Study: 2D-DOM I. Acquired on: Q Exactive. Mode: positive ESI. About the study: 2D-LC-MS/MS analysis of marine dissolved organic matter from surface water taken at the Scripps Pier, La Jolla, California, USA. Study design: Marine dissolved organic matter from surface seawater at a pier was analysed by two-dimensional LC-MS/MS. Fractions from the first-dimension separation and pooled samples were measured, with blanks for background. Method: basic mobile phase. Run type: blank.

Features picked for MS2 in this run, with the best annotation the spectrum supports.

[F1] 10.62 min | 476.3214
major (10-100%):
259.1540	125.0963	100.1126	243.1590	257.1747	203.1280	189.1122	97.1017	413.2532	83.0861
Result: Ion formula C24H46NO8+; adduct and structure open.
Peaks:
83.0861 = C6H11+
97.1017 = C7H13+
125.0963 = C8H13O+
189.1122 = C9H17O4+
203.1280 = C10H19O4+
243.1590 = C13H23O4+
257.1747 = C14H25O4+
259.1540 = C13H23O5+
413.2532 = C22H37O7+

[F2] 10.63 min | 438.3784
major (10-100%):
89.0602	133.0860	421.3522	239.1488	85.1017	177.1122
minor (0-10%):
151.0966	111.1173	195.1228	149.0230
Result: C23H52NO6+; most likely C23H48O6 as [M+NH4]+. No structure assigned. Likely class: Organooxygen compounds.
Peaks:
85.1017 = C6H13+
111.1173 = C8H15+
151.0966 = C6H15O4+
195.1228 = C8H19O5+
239.1488 = C10H23O6+
421.3522 = C23H49O6+
Candidates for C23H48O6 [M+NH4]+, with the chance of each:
2-[2-[2-[2-(2-tridecoxyethoxy)ethoxy]ethoxy]ethoxy]ethanol, CCCCCCCCCCCCCOCCOCCOCCOCCOCCO, p=30%
other, p=70%

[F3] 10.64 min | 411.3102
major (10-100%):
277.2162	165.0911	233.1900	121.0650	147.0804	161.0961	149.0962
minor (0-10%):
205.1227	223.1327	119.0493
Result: C24H43O5+; most likely C24H42O5 as [M+H]+. No structure assigned.
Peaks:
119.0493 = C8H7O+
121.0650 = C8H9O+
147.0804 = C10H11O+
149.0962 = C10H13O+
161.0961 = C11H13O+
165.0911 = C10H13O2+
205.1227 = C13H17O2+
223.1327 = C13H19O3+
233.1900 = C16H25O+
277.2162 = C18H29O2+
